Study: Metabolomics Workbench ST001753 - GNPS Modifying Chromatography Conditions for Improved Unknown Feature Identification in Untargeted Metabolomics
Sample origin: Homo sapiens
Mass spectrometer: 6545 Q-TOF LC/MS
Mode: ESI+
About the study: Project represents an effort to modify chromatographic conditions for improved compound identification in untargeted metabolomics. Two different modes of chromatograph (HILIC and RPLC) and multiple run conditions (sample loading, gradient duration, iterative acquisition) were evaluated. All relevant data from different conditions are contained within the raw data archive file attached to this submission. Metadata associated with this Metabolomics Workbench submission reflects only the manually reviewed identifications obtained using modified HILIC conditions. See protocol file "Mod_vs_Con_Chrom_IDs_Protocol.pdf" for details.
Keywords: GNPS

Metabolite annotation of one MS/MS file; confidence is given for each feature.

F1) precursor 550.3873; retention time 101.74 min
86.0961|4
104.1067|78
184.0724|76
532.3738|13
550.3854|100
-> Level 3: LPC 20:1 | C28H56NO7P | [M+H]+.
Peaks: 550.3854: C28H57NO7P+ precursor; 532.3738: C28H55NO6P+ loss of H2O; 184.0724: C5H15NO4P+; 104.1067: C5H14NO+; 86.0961: C5H12N+

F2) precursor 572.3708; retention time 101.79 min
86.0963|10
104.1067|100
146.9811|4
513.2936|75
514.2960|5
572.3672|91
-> Ion C28H56NNaO7P+, likely [M+Na]+ of C28H56NO7P; structure open. Likely class: Glycerophospholipids. (p = 0.99).
Peaks: 572.3672: C28H56NNaO7P+ precursor; 513.2936: C25H47NaO7P+ loss of C3H9N; 104.1067: C5H14NO+; 86.0963: C5H12N+

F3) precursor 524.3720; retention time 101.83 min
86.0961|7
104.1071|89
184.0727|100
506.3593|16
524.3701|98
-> LPC 18:0, C26H54NO7P, [M+H]+; lysophosphatidylcholine by its class-specific fragments.
Peaks: 524.3701: C26H55NO7P+ precursor; 506.3593: C26H53NO6P+ loss of H2O; 184.0727: C5H15NO4P+; 104.1071: C5H14NO+; 86.0961: C5H12N+

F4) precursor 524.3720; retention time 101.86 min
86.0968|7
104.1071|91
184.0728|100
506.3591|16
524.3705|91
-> Level 3: LPC 18:0 | C26H54NO7P | [M+H]+. Branching and the place of the chain on the backbone are not determined.
Peaks: 524.3705: C26H55NO7P+ precursor; 506.3591: C26H53NO6P+ loss of H2O; 184.0728: C5H15NO4P+; 104.1071: C5H14NO+; 86.0968: C5H12N+

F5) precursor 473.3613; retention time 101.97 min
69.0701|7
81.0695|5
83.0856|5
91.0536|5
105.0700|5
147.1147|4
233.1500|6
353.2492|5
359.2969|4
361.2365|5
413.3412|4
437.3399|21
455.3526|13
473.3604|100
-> The ion is C30H49O4+. (p = 0.91).
Peaks: 473.3604: C30H49O4+ precursor; 455.3526: C30H47O3+ loss of H2O; 437.3399: C30H45O2+ loss of 2 H2O; 413.3412: C28H45O2+ loss of C2H4O2; 361.2365: C22H33O4+; 105.0700: C8H9+; 91.0536: C7H7+; 83.0856: C6H11+; 81.0695: C6H9+; 69.0701: C5H9+

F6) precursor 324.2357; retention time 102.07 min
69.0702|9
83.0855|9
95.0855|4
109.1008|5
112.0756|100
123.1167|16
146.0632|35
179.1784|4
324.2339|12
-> Best ion formula, uncertain: C19H34NOS+. (p = 0.51).
Peaks: 324.2339: C19H34NOS+ precursor; 179.1784: C13H23+; 146.0632: C6H12NOS+; 123.1167: C9H15+; 112.0756: C6H10NO+; 109.1008: C8H13+; 95.0855: C7H11+; 83.0855: C6H11+; 69.0702: C5H9+

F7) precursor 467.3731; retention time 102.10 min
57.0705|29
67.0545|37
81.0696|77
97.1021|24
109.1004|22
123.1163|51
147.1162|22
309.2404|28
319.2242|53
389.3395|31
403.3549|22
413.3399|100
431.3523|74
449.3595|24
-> Ion C28H51O5+, likely [M+H]+ of C28H50O5; structure open. (p = 0.91).
Peaks: 449.3595: C28H49O4+ loss of H2O; 431.3523: C28H47O3+ loss of 2 H2O; 413.3399: C28H45O2+ loss of 3 H2O; 403.3549: C27H47O2+ loss of CH2O2 + H2O; 389.3395: C26H45O2+ loss of C2H6O3; 309.2404: C19H33O3+; 147.1162: C11H15+; 123.1163: C9H15+; 109.1004: C8H13+; 81.0696: C6H9+; 67.0545: C5H7+; 57.0705: C4H9+

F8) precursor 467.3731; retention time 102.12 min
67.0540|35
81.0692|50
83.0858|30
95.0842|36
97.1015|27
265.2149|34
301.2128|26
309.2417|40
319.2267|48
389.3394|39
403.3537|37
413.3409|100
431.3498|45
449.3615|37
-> Best ion formula, uncertain: C28H51O5+. (p = 0.82).
Peaks: 449.3615: C28H49O4+ loss of H2O; 431.3498: C28H47O3+ loss of 2 H2O; 413.3409: C28H45O2+ loss of 3 H2O; 389.3394: C26H45O2+ loss of C2H6O3; 309.2417: C19H33O3+; 265.2149: C17H29O2+; 97.1015: C7H13+; 83.0858: C6H11+; 81.0692: C6H9+; 67.0540: C5H7+

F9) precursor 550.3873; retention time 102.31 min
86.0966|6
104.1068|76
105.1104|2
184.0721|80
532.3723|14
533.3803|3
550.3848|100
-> [M+H]+ of LPC 20:1, C28H56NO7P (rule-based lipid annotation).
Peaks: 550.3848: C28H57NO7P+ precursor; 532.3723: C28H55NO6P+ loss of H2O; 184.0721: C5H15NO4P+; 104.1068: C5H14NO+; 86.0966: C5H12N+

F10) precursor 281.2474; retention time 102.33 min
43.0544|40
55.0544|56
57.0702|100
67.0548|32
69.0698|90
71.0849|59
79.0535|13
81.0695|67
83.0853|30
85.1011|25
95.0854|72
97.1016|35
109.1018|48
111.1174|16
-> The ion is C18H33O2+. Likely class: Fatty Acyls. (p = 1.00).
Peaks: 111.1174: C8H15+; 109.1018: C8H13+; 97.1016: C7H13+; 95.0854: C7H11+; 85.1011: C6H13+; 83.0853: C6H11+; 81.0695: C6H9+; 79.0535: C6H7+; 71.0849: C5H11+; 69.0698: C5H9+; 67.0548: C5H7+; 57.0702: C4H9+; 55.0544: C4H7+; 43.0544: C3H7+

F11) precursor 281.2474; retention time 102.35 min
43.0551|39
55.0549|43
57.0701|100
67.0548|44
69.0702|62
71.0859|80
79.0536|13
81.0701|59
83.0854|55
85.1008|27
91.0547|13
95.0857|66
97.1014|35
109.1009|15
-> The ion is C18H33O2+. Likely class: Fatty Acyls. (p = 1.00).
Peaks: 109.1009: C8H13+; 97.1014: C7H13+; 95.0857: C7H11+; 91.0547: C7H7+; 85.1008: C6H13+; 83.0854: C6H11+; 81.0701: C6H9+; 79.0536: C6H7+; 71.0859: C5H11+; 69.0702: C5H9+; 67.0548: C5H7+; 57.0701: C4H9+; 55.0549: C4H7+; 43.0551: C3H7+
Candidates for C18H34O3 [M+H-H2O]+, with the chance of each: 0.30 10-Oxooctadecanoic acid, CCCCCCCCC(=O)CCCCCCCCC(=O)O; 0.03 FA 18:1+1O, CCCCCCCCC1OC1CCCCCCCC(=O)O; 0.67 something else

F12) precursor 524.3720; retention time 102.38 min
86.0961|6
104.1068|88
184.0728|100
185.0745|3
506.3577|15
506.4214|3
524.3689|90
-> Lipid: LPC 18:0 (C26H54NO7P, [M+H]+).
Peaks: 524.3689: C26H55NO7P+ precursor; 506.3577: C26H53NO6P+ loss of H2O; 184.0728: C5H15NO4P+; 104.1068: C5H14NO+; 86.0961: C5H12N+

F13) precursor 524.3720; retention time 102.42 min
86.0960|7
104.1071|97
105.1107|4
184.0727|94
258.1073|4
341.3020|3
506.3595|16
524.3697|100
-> Level 3: LPC 18:0 | C26H54NO7P | [M+H]+.
Peaks: 524.3697: C26H55NO7P+ precursor; 506.3595: C26H53NO6P+ loss of H2O; 184.0727: C5H15NO4P+; 104.1071: C5H14NO+; 86.0960: C5H12N+

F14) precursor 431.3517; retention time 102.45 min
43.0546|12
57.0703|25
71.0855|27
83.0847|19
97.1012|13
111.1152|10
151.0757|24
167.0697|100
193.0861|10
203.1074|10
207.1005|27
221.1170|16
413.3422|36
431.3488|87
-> The ion is C28H47O3+. (p = 0.99).
Peaks: 431.3488: C28H47O3+ precursor; 413.3422: C28H45O2+ loss of H2O; 221.1170: C13H17O3+; 207.1005: C12H15O3+; 193.0861: C11H13O3+; 167.0697: C9H11O3+; 151.0757: C9H11O2+; 97.1012: C7H13+; 83.0847: C6H11+; 71.0855: C5H11+; 57.0703: C4H9+; 43.0546: C3H7+

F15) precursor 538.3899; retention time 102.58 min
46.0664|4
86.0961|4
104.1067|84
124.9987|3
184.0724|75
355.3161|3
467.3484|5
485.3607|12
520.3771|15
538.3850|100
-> Lipid: LPC 19:0 (C27H56NO7P, [M+H]+). The spectrum gives chain length, not branching or attachment site.
Peaks: 538.3850: C27H57NO7P+ precursor; 520.3771: C27H55NO6P+ loss of H2O; 485.3607: C24H54O7P+ loss of C3H3N; 467.3484: C24H52O6P+ loss of C3H5NO; 184.0724: C5H15NO4P+; 104.1067: C5H14NO+; 86.0961: C5H12N+

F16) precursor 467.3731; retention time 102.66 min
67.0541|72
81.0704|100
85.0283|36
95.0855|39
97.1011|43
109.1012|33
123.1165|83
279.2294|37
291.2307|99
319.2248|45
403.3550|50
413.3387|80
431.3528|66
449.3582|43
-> The ion is C28H51O5+. (p = 0.97).
Peaks: 431.3528: C28H47O3+ loss of 2 H2O; 413.3387: C28H45O2+ loss of 3 H2O; 403.3550: C27H47O2+ loss of CH2O2 + H2O; 291.2307: C19H31O2+; 123.1165: C9H15+; 109.1012: C8H13+; 97.1011: C7H13+; 95.0855: C7H11+; 85.0283: C4H5O2+; 81.0704: C6H9+; 67.0541: C5H7+

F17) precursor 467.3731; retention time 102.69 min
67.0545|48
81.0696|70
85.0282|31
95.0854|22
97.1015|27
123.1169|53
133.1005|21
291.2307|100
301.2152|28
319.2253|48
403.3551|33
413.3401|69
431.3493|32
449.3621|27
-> The ion is C28H51O5+. (p = 0.97).
Peaks: 449.3621: C28H49O4+ loss of H2O; 431.3493: C28H47O3+ loss of 2 H2O; 413.3401: C28H45O2+ loss of 3 H2O; 403.3551: C27H47O2+ loss of CH2O2 + H2O; 291.2307: C19H31O2+; 133.1005: C10H13+; 123.1169: C9H15+; 97.1015: C7H13+; 95.0854: C7H11+; 85.0282: C4H5O2+; 81.0696: C6H9+; 67.0545: C5H7+

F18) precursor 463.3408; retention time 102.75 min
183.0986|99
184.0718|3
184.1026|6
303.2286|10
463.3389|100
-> Unknown.

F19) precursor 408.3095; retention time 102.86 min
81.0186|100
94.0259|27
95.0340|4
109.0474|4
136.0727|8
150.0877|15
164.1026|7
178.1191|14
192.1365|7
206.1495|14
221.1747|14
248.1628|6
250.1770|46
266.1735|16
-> Unknown.

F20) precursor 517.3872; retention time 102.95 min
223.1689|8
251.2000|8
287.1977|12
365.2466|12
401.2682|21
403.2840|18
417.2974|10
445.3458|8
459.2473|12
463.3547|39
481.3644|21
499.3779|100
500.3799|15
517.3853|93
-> Formula only (level 4): ion C32H53O5+; adduct uncertain.
Peaks: 517.3853: C32H53O5+ precursor; 499.3779: C32H51O4+ loss of H2O; 481.3644: C32H49O3+ loss of 2 H2O; 463.3547: C32H47O2+ loss of 3 H2O; 445.3458: C32H45O+ loss of H8O4; 417.2974: C26H41O4+; 403.2840: C25H39O4+; 401.2682: C25H37O4+; 251.2000: C16H27O2+; 223.1689: C14H23O2+

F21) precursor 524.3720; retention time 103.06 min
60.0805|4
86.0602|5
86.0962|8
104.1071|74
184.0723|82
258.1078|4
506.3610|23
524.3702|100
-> LPC 18:0, C26H54NO7P, [M+H]+; lysophosphatidylcholine by its class-specific fragments. The spectrum gives chain length, not branching or attachment site.
Peaks: 524.3702: C26H55NO7P+ precursor; 506.3610: C26H53NO6P+ loss of H2O; 184.0723: C5H15NO4P+; 104.1071: C5H14NO+; 86.0962: C5H12N+; 86.0602: C4H8NO+; 60.0805: C3H10N+

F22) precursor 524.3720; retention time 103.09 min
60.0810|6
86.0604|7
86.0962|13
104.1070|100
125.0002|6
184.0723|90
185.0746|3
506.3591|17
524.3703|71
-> LPC 18:0, C26H54NO7P, [M+H]+; lysophosphatidylcholine by its class-specific fragments.
Peaks: 524.3703: C26H55NO7P+ precursor; 506.3591: C26H53NO6P+ loss of H2O; 184.0723: C5H15NO4P+; 125.0002: C2H6O4P+; 104.1070: C5H14NO+; 86.0962: C5H12N+; 86.0604: C4H8NO+; 60.0810: C3H10N+

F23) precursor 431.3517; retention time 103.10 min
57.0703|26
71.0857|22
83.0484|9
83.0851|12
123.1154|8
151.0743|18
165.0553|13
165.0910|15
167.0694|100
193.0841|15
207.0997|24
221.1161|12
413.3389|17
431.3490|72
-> The ion is C28H47O3+. (p = 0.99).
Peaks: 431.3490: C28H47O3+ precursor; 413.3389: C28H45O2+ loss of H2O; 221.1161: C13H17O3+; 167.0694: C9H11O3+; 165.0910: C10H13O2+; 151.0743: C9H11O2+; 83.0851: C6H11+; 83.0484: C5H7O+; 71.0857: C5H11+; 57.0703: C4H9+

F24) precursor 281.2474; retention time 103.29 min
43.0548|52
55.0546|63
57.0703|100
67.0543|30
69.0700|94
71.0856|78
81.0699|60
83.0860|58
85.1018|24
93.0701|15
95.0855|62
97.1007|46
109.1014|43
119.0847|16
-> The ion is C18H33O2+. Likely class: Fatty Acyls. (p = 1.00).
Peaks: 119.0847: C9H11+; 109.1014: C8H13+; 97.1007: C7H13+; 95.0855: C7H11+; 93.0701: C7H9+; 85.1018: C6H13+; 83.0860: C6H11+; 81.0699: C6H9+; 71.0856: C5H11+; 69.0700: C5H9+; 67.0543: C5H7+; 57.0703: C4H9+; 55.0546: C4H7+; 43.0548: C3H7+

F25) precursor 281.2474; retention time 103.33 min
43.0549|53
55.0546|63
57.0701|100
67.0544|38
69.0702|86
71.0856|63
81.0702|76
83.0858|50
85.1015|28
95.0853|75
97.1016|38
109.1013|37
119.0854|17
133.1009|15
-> The ion is C18H33O2+. Likely class: Fatty Acyls. (p = 1.00).
Peaks: 133.1009: C10H13+; 119.0854: C9H11+; 109.1013: C8H13+; 97.1016: C7H13+; 95.0853: C7H11+; 85.1015: C6H13+; 83.0858: C6H11+; 81.0702: C6H9+; 71.0856: C5H11+; 69.0702: C5H9+; 67.0544: C5H7+; 57.0701: C4H9+; 55.0546: C4H7+; 43.0549: C3H7+

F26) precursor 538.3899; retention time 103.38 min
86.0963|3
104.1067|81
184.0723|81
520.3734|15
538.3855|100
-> [M+H]+ of LPC 19:0, C27H56NO7P (rule-based lipid annotation).
Peaks: 538.3855: C27H57NO7P+ precursor; 520.3734: C27H55NO6P+ loss of H2O; 184.0723: C5H15NO4P+; 104.1067: C5H14NO+; 86.0963: C5H12N+

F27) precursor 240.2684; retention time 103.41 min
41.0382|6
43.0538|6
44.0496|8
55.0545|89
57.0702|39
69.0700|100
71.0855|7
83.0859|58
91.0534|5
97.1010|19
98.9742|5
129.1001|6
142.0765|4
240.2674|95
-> The ion is C16H34N+. (p = 1.00).
Peaks: 240.2674: C16H34N+ precursor; 97.1010: C7H13+; 83.0859: C6H11+; 71.0855: C5H11+; 69.0700: C5H9+; 57.0702: C4H9+; 55.0545: C4H7+; 44.0496: C2H6N+; 43.0538: C3H7+; 41.0382: C3H5+

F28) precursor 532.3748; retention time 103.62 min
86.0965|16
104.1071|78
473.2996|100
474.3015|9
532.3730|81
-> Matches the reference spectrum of LPC O-18:0: C26H56NO6P, ion [M+Na]+. Belongs to ether lysophosphatidylcholine.
Peaks: 532.3730: C26H56NNaO6P+ precursor; 473.2996: C23H47NaO6P+ loss of C3H9N; 104.1071: C5H14NO+; 86.0965: C5H12N+

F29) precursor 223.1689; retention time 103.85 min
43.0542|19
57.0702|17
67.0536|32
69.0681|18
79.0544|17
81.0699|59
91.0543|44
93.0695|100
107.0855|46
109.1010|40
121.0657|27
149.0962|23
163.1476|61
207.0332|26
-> The ion is C14H23O2+. (p = 1.00).
Peaks: 163.1476: C12H19+ loss of C2H4O2; 149.0962: C10H13O+ loss of C4H10O; 109.1010: C8H13+; 107.0855: C8H11+; 93.0695: C7H9+; 91.0543: C7H7+; 81.0699: C6H9+; 79.0544: C6H7+; 67.0536: C5H7+; 57.0702: C4H9+; 43.0542: C3H7+

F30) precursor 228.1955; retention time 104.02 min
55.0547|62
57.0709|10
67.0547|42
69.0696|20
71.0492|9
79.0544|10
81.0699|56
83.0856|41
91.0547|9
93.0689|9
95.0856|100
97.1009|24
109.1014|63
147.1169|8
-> The ion is C13H26NO2+. Likely class: Fatty Acyls. (p = 1.00).
Peaks: 147.1169: C11H15+ loss of C2H11NO2; 109.1014: C8H13+; 97.1009: C7H13+; 95.0856: C7H11+; 93.0689: C7H9+; 91.0547: C7H7+; 83.0856: C6H11+; 81.0699: C6H9+; 79.0544: C6H7+; 71.0492: C4H7O+; 69.0696: C5H9+; 67.0547: C5H7+; 55.0547: C4H7+
